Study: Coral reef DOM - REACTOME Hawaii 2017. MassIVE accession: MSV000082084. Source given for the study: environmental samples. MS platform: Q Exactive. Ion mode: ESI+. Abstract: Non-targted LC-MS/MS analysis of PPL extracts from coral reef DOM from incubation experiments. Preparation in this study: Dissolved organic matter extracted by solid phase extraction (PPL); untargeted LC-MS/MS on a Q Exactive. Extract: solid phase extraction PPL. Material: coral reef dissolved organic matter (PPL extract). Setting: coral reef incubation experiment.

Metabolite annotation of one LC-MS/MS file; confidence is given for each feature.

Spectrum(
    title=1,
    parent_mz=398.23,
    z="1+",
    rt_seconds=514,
    peaks=[(81.070, 4), (85.101, 4), (95.086, 10, "C7H11+"), (109.101, 9, "C8H13+"), (135.080, 7, "C9H11O+"), (151.076, 6, "C9H11O2+"), (178.123, 3), (179.052, 8), (183.174, 6, "C12H23O+"), (201.184, 6, "C12H25O2+"), (257.211, 100, "C15H29O3+"), (363.180, 3), (380.226, 42)]
)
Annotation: [M+H]+ of LPE 12:0, C17H36NO7P (rule-based lipid annotation). Branching and the place of the chain on the backbone are not determined.

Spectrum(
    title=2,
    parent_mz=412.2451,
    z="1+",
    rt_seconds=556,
    peaks=[(81.070, 3), (83.086, 4), (85.101, 2), (95.085, 4, "C7H11+"), (97.101, 3), (105.070, 4), (109.102, 4), (119.049, 7, "C8H7O+"), (123.117, 4, "C9H15+"), (133.065, 6, "C9H9O+"), (135.080, 10, "C9H11O+"), (149.060, 2), (151.075, 8, "C9H11O2+"), (155.010, 5, "C3H8O5P+"), (161.096, 9, "C11H13O+"), (165.037, 3), (165.091, 3), (173.097, 4, "C12H13O+"), (178.123, 6, "C11H16NO+"), (179.053, 16), (187.111, 3), (191.106, 2), (201.127, 2), (207.048, 2), (209.117, 3), (216.064, 2), (225.058, 4), (240.232, 7, "C15H30NO+"), (243.175, 6, "C17H23O+"), (261.185, 3), (271.226, 100, "C16H31O3+"), (351.193, 4, "C16H32O6P+ (loss of C2H7NO)"), (380.225, 88), (394.235, 2)]
)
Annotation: lysophosphatidylethanolamine; LPE 13:0; C18H38NO7P; [M+H]+.

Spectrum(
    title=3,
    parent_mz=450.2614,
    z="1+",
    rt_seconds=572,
    peaks=[(79.054, 3), (81.070, 12, "C6H9+"), (83.086, 7, "C6H11+"), (91.054, 4, "C7H7+"), (93.070, 5, "C7H9+"), (95.085, 12, "C7H11+"), (97.065, 4), (97.101, 2), (105.070, 3), (107.086, 3), (109.101, 7, "C8H13+"), (111.080, 3), (119.086, 4, "C9H11+"), (121.101, 3), (123.117, 3), (133.101, 5, "C10H13+"), (135.117, 3), (139.075, 2), (147.117, 4), (157.086, 3), (175.097, 2), (189.113, 4), (213.112, 2), (245.138, 9), (278.248, 3), (309.242, 100, "C19H33O3+"), (447.346, 4)]
)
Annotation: lysophosphatidylethanolamine; LPE 16:2; C21H40NO7P; [M+H]+. Double-bond position and branching are not determined.

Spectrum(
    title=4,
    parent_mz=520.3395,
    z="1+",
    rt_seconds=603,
    peaks=[(86.097, 18, "C5H12N+"), (104.107, 70, "C5H14NO+"), (125.000, 7, "C2H6O4P+"), (184.074, 100, "C5H15NO4P+"), (502.329, 7, "C26H49NO6P+ (loss of H2O)"), (520.340, 17, "precursor")]
)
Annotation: [M+H]+ of LPC 18:2, C26H50NO7P (rule-based lipid annotation).

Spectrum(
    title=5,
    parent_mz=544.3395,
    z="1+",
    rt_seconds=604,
    peaks=[(86.097, 18, "C5H12N+"), (104.107, 74, "C5H14NO+"), (125.000, 8, "C2H6O4P+"), (184.074, 100, "C5H15NO4P+"), (526.329, 7, "C28H49NO6P+ (loss of H2O)"), (544.341, 17, "precursor")]
)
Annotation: LPC 20:4, C28H50NO7P, [M+H]+; lysophosphatidylcholine by its class-specific fragments.

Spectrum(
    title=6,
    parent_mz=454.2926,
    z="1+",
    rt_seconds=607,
    peaks=[(81.070, 5, "C6H9+"), (83.086, 6, "C6H11+"), (85.101, 5, "C6H13+"), (95.086, 9, "C7H11+"), (97.101, 7, "C7H13+"), (109.101, 5, "C8H13+"), (115.075, 6, "C6H11O2+"), (123.117, 3), (125.096, 6, "C8H13O+"), (155.010, 3), (157.122, 12, "C9H17O2+"), (282.279, 7, "C18H36NO+"), (313.273, 100, "C19H37O3+"), (393.241, 2), (422.343, 3), (447.348, 3)]
)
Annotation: lysophosphatidylethanolamine; LPE 16:0; C21H44NO7P; [M+H]+.

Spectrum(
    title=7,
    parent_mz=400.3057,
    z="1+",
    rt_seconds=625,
    peaks=[(89.060, 39), (93.070, 6), (121.065, 57, "C8H9O+"), (133.086, 21), (147.080, 5), (165.091, 40, "C10H13O2+"), (177.112, 6), (183.102, 4), (199.073, 4), (209.117, 10), (227.128, 2), (233.190, 5), (271.154, 100, "C14H23O5+"), (277.216, 5), (383.279, 8)]
)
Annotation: Formula C22H38O5, ion [M+NH4]+. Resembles misoprostol (CCCCC(C)(O)CC=CC1C(O)CC(=O)C1CCCCCCC(=O)OC) but not peak for peak; possibly an isomer. Ambiguous: Unoprostone (CCCCCCCC(=O)CCC1C(O)CC(O)C1CC=CCCCC(=O)O) fits too. (Lipids and lipid-like molecules / Fatty Acyls)

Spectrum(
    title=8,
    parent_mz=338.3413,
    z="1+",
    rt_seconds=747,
    peaks=[(81.070, 32, "C6H9+"), (83.086, 47, "C6H11+"), (85.101, 17, "C6H13+"), (86.060, 4), (93.070, 9, "C7H9+"), (95.086, 40, "C7H11+"), (97.065, 15, "C6H9O+"), (97.101, 62, "C7H13+"), (100.076, 7, "C5H10NO+"), (107.086, 18, "C8H11+"), (109.101, 29, "C8H13+"), (111.081, 15, "C7H11O+"), (111.117, 25, "C8H15+"), (114.091, 16, "C6H12NO+"), (121.101, 27, "C9H13+"), (123.117, 16, "C9H15+"), (125.097, 8, "C8H13O+"), (125.132, 5, "C9H17+"), (128.107, 8, "C7H14NO+"), (135.117, 32, "C10H15+"), (137.133, 4), (139.112, 7), (142.123, 9, "C8H16NO+"), (149.133, 18, "C11H17+"), (156.139, 5), (163.148, 8, "C12H19+"), (177.164, 4), (191.179, 5), (261.739, 5), (281.052, 5), (282.277, 5), (283.031, 7), (299.061, 55), (303.305, 35, "C22H39+ (loss of H2O + NH3)"), (321.315, 48, "C22H41O+ (loss of NH3)"), (338.342, 100, "precursor")]
)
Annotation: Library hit: NCCCCCCCCCCCCCCCC(=O)C1CCCCC1; C22H43NO; [M+H]+. The spectrum does not place double bonds or branches.
